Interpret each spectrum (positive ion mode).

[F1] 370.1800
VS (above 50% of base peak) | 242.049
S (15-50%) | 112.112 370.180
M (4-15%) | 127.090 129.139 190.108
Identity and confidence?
[M+H]+ of C17H27N3O4S: Amisulpride, CCN1CCCC1CNC(=O)c1cc(S(=O)(=O)CC)c(N)cc1OC. Likely class: Benzene and substituted derivatives. Eluted at 9.5 min.
Assigned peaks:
  370.180 precursor
  242.049 C10H12NO4S+ (*C(=O)c1cc(S(=O)(=O)CC)c(N)cc1OC)
  190.108 C8H16NO4+
  129.139 C7H17N2+ (*NCC1CCCN1CC)
  112.112 C7H14N+ (*CC1CCCN1CC)
Possible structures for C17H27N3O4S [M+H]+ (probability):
  Amisulpride, CCN1CCCC1CNC(=O)c1cc(S(=O)(=O)CC)c(N)cc1OC 90%
  not listed 10%

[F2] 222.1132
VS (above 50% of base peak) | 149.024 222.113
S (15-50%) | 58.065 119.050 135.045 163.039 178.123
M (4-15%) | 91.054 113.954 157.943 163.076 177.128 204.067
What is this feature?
Ion formula C12H16NO3+; adduct and structure open. Eluted at 9.6 min.
Assigned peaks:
  222.113 precursor
  178.123 C11H16NO+
  163.076 C10H11O2+
  163.039 C9H7O3+
  149.024 C8H5O3+
  135.045 C8H7O2+
  119.050 C8H7O+
  91.054 C7H7+
  58.065 C3H8N+
Possible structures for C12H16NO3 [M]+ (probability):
  C[N+](C)(C)CC(=O)c1ccc(C(=O)O)cc1 (in silico) 9%
  C[N+](C)(C)C(C(=O)O)C(=O)c1ccccc1 (in silico) 7%
  not listed 84%

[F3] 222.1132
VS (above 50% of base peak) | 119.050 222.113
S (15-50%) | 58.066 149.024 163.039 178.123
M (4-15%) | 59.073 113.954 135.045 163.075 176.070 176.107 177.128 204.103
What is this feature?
Ion formula C12H16NO3+; adduct and structure open. Eluted at 9.7 min.
Assigned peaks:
  222.113 precursor
  204.103 C12H14NO2+
  178.123 C11H16NO+
  176.107 C11H14NO+
  163.075 C10H11O2+
  163.039 C9H7O3+
  149.024 C8H5O3+
  135.045 C8H7O2+
  119.050 C8H7O+
  58.066 C3H8N+

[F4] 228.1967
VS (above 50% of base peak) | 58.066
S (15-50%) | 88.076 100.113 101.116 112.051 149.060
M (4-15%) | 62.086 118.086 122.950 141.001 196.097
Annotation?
Ion formula C13H26NO2+; adduct and structure open. Eluted at 10.4 min.
Assigned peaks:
  118.086 C5H12NO2+
  100.113 C6H14N+
  88.076 C4H10NO+
  58.066 C3H8N+

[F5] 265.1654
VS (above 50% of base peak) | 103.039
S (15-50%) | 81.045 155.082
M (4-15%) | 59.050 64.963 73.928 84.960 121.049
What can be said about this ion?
Likely formula C12H24O6 ([M+H]+, ion C12H25O6+). Eluted at 10.5 min.
Assigned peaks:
  103.039 C4H7O3+
  59.050 C3H7O+

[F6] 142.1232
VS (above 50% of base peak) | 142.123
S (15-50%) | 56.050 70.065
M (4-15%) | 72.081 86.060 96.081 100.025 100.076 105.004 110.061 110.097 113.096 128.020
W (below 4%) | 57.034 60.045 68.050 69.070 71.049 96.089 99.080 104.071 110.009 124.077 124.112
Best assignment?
Ion formula C8H16NO+; adduct and structure open. Eluted at 10.5 min.
Assigned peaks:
  142.123 precursor
  124.112 C8H14N+
  113.096 C7H13O+
  110.097 C7H12N+
  100.076 C5H10NO+
  99.080 C6H11O+
  96.081 C6H10N+
  86.060 C4H8NO+
  72.081 C4H10N+
  71.049 C4H7O+
  70.065 C4H8N+
  69.070 C5H9+
  68.050 C4H6N+
  60.045 C2H6NO+
  57.034 C3H5O+
  56.050 C3H6N+

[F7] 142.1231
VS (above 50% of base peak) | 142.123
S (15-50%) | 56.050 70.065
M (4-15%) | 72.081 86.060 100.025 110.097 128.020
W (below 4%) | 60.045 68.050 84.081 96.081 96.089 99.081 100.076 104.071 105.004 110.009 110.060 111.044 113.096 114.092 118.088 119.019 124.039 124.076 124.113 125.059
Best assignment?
Ion formula C8H16NO+; adduct and structure open. Eluted at 10.6 min.
Assigned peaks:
  142.123 precursor
  124.113 C8H14N+
  114.092 C6H12NO+
  113.096 C7H13O+
  110.097 C7H12N+
  100.076 C5H10NO+
  99.081 C6H11O+
  96.081 C6H10N+
  86.060 C4H8NO+
  84.081 C5H10N+
  72.081 C4H10N+
  70.065 C4H8N+
  68.050 C4H6N+
  60.045 C2H6NO+
  56.050 C3H6N+

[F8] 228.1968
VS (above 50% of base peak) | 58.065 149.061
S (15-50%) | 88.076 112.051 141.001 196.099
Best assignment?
Ion formula C13H26NO2+; adduct and structure open. Eluted at 10.7 min.
Assigned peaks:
  88.076 C4H10NO+
  58.065 C3H8N+

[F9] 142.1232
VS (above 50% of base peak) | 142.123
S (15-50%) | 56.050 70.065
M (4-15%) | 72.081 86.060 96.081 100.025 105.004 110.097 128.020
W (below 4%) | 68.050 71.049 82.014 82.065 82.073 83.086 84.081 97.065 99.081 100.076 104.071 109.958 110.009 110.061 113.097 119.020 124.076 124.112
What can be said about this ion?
Ion formula C8H16NO+; adduct and structure open. Eluted at 10.7 min.
Assigned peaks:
  142.123 precursor
  124.112 C8H14N+
  113.097 C7H13O+
  110.097 C7H12N+
  100.076 C5H10NO+
  99.081 C6H11O+
  97.065 C6H9O+
  96.081 C6H10N+
  86.060 C4H8NO+
  84.081 C5H10N+
  83.086 C6H11+
  82.065 C5H8N+
  72.081 C4H10N+
  71.049 C4H7O+
  70.065 C4H8N+
  68.050 C4H6N+
  56.050 C3H6N+

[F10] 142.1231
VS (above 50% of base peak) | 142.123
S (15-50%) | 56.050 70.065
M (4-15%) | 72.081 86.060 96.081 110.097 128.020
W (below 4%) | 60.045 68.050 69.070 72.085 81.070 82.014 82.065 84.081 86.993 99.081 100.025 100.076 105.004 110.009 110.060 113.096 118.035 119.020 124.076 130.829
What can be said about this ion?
Ion formula C8H16NO+; adduct and structure open. Eluted at 10.8 min.
Assigned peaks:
  142.123 precursor
  113.096 C7H13O+
  110.097 C7H12N+
  100.076 C5H10NO+
  99.081 C6H11O+
  96.081 C6H10N+
  86.060 C4H8NO+
  84.081 C5H10N+
  82.065 C5H8N+
  81.070 C6H9+
  72.081 C4H10N+
  70.065 C4H8N+
  69.070 C5H9+
  68.050 C4H6N+
  60.045 C2H6NO+
  56.050 C3H6N+

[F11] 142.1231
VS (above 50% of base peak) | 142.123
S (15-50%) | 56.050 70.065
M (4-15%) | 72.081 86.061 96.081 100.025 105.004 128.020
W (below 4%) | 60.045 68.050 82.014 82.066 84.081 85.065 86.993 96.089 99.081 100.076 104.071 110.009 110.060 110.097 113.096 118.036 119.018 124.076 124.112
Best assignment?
Ion formula C8H16NO+; adduct and structure open. Eluted at 10.9 min.
Assigned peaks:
  142.123 precursor
  124.112 C8H14N+
  113.096 C7H13O+
  110.097 C7H12N+
  100.076 C5H10NO+
  99.081 C6H11O+
  96.081 C6H10N+
  86.061 C4H8NO+
  85.065 C5H9O+
  84.081 C5H10N+
  82.066 C5H8N+
  72.081 C4H10N+
  70.065 C4H8N+
  68.050 C4H6N+
  60.045 C2H6NO+
  56.050 C3H6N+

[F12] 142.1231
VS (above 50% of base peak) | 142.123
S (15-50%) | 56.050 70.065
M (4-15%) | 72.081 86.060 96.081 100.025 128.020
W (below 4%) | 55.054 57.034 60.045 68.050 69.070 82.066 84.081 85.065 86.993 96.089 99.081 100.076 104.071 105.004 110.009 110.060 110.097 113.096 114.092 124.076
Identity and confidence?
Ion formula C8H16NO+; adduct and structure open. Eluted at 10.9 min.
Assigned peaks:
  142.123 precursor
  114.092 C6H12NO+
  113.096 C7H13O+
  110.097 C7H12N+
  100.076 C5H10NO+
  99.081 C6H11O+
  96.081 C6H10N+
  86.060 C4H8NO+
  85.065 C5H9O+
  84.081 C5H10N+
  82.066 C5H8N+
  72.081 C4H10N+
  70.065 C4H8N+
  69.070 C5H9+
  68.050 C4H6N+
  60.045 C2H6NO+
  57.034 C3H5O+
  56.050 C3H6N+
  55.054 C4H7+

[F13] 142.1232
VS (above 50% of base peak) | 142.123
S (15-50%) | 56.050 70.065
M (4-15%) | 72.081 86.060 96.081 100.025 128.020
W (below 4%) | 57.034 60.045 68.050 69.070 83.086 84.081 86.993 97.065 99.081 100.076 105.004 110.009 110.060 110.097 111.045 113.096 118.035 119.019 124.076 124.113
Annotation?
Ion formula C8H16NO+; adduct and structure open. Eluted at 11.0 min.
Assigned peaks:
  142.123 precursor
  124.113 C8H14N+
  113.096 C7H13O+
  110.097 C7H12N+
  100.076 C5H10NO+
  99.081 C6H11O+
  97.065 C6H9O+
  96.081 C6H10N+
  86.060 C4H8NO+
  84.081 C5H10N+
  83.086 C6H11+
  72.081 C4H10N+
  70.065 C4H8N+
  69.070 C5H9+
  68.050 C4H6N+
  60.045 C2H6NO+
  57.034 C3H5O+
  56.050 C3H6N+

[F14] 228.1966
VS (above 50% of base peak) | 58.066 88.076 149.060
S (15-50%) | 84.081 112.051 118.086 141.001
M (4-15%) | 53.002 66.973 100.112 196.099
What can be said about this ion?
Ion formula C13H26NO2+; adduct and structure open. Eluted at 11.0 min.
Assigned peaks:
  118.086 C5H12NO2+
  100.112 C6H14N+
  88.076 C4H10NO+
  84.081 C5H10N+
  58.066 C3H8N+
  53.002 C3HO+

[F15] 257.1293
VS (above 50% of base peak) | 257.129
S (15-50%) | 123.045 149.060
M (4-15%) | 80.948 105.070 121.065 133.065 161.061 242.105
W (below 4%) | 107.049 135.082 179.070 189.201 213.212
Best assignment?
Ion formula C15H17N2O2+; adduct and structure open. Eluted at 11.1 min.
Assigned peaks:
  257.129 precursor
  161.061 C10H9O2+
  149.060 C9H9O2+
  133.065 C9H9O+
  123.045 C7H7O2+
  121.065 C8H9O+
  107.049 C7H7O+
  105.070 C8H9+

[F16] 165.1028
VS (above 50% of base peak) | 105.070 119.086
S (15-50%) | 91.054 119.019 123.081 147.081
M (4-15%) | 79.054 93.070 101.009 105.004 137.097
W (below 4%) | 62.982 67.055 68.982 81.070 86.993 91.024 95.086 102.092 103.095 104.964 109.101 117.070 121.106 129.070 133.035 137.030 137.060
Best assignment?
Ion formula C9H13N2O+; adduct and structure open. Eluted at 11.1 min.
Assigned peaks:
  123.081 C8H11O+
  105.070 C8H9+
  93.070 C7H9+
  91.054 C7H7+
  79.054 C6H7+

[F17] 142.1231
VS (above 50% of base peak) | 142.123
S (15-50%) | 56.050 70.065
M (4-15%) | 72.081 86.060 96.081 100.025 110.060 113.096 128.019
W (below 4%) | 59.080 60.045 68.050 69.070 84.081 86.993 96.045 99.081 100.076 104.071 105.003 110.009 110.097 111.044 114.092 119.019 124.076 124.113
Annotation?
Ion formula C8H16NO+; adduct and structure open. Eluted at 11.1 min.
Assigned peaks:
  142.123 precursor
  124.113 C8H14N+
  114.092 C6H12NO+
  113.096 C7H13O+
  110.097 C7H12N+
  100.076 C5H10NO+
  99.081 C6H11O+
  96.081 C6H10N+
  86.060 C4H8NO+
  84.081 C5H10N+
  72.081 C4H10N+
  70.065 C4H8N+
  69.070 C5H9+
  68.050 C4H6N+
  60.045 C2H6NO+
  56.050 C3H6N+

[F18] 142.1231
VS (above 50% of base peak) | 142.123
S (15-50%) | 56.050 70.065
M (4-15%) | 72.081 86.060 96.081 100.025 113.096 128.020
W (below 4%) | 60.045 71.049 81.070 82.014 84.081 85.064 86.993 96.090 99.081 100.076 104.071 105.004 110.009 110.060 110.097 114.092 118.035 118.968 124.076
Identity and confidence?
Ion formula C8H16NO+; adduct and structure open. Eluted at 11.2 min.
Assigned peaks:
  142.123 precursor
  114.092 C6H12NO+
  113.096 C7H13O+
  110.097 C7H12N+
  100.076 C5H10NO+
  99.081 C6H11O+
  96.081 C6H10N+
  86.060 C4H8NO+
  85.064 C5H9O+
  84.081 C5H10N+
  81.070 C6H9+
  72.081 C4H10N+
  71.049 C4H7O+
  70.065 C4H8N+
  60.045 C2H6NO+
  56.050 C3H6N+

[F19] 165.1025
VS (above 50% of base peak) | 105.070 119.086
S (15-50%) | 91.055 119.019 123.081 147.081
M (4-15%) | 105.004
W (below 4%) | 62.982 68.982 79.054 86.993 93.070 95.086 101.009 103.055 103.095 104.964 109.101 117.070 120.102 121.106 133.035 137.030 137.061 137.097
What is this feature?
Ion formula C9H13N2O+; adduct and structure open. Likely class: Benzene and substituted derivatives. Eluted at 11.2 min.
Assigned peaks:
  123.081 C8H11O+
  105.070 C8H9+
  91.055 C7H7+

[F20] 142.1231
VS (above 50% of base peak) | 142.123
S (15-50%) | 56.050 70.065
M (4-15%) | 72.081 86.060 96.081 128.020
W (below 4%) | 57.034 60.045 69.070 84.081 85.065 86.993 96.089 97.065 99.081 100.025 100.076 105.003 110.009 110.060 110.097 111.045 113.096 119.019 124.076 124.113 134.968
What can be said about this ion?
Ion formula C8H16NO+; adduct and structure open. Eluted at 11.2 min.
Assigned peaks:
  142.123 precursor
  124.113 C8H14N+
  113.096 C7H13O+
  110.097 C7H12N+
  100.076 C5H10NO+
  99.081 C6H11O+
  97.065 C6H9O+
  96.081 C6H10N+
  86.060 C4H8NO+
  85.065 C5H9O+
  84.081 C5H10N+
  72.081 C4H10N+
  70.065 C4H8N+
  69.070 C5H9+
  60.045 C2H6NO+
  57.034 C3H5O+
  56.050 C3H6N+

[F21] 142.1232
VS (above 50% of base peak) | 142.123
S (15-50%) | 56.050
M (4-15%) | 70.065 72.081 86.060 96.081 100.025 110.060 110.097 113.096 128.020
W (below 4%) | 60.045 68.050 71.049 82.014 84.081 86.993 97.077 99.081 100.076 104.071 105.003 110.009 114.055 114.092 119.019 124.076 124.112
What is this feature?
Ion formula C8H16NO+; adduct and structure open. Eluted at 11.3 min.
Assigned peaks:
  142.123 precursor
  124.112 C8H14N+
  114.092 C6H12NO+
  113.096 C7H13O+
  110.097 C7H12N+
  100.076 C5H10NO+
  99.081 C6H11O+
  96.081 C6H10N+
  86.060 C4H8NO+
  84.081 C5H10N+
  72.081 C4H10N+
  71.049 C4H7O+
  70.065 C4H8N+
  68.050 C4H6N+
  60.045 C2H6NO+
  56.050 C3H6N+

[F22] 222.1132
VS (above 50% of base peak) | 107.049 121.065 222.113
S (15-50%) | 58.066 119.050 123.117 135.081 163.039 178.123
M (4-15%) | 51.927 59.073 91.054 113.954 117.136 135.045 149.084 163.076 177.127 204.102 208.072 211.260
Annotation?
Likely formula C12H15NO3 ([M+H]+, ion C12H16NO3+). Eluted at 11.3 min.
Assigned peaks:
  222.113 precursor
  204.102 C12H14NO2+
  178.123 C11H16NO+
  163.076 C10H11O2+
  163.039 C9H7O3+
  149.084 C9H11NO+•
  135.081 C9H11O+
  135.045 C8H7O2+
  123.117 C9H15+
  121.065 C8H9O+
  119.050 C8H7O+
  107.049 C7H7O+
  91.054 C7H7+
  58.066 C3H8N+

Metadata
Mass spectrometer: Q Exactive
Study design: Swiss wastewater treatment plant effluent samples were measured by LC-HRMS/MS for retrospective non-target analysis in regulatory water monitoring. Samples come from many plants collected in two different weeks.
Preparation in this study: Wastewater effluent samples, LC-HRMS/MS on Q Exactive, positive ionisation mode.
Material: wastewater effluent
Method: positive mode LC-MS/MS Q Exactive
Dataset: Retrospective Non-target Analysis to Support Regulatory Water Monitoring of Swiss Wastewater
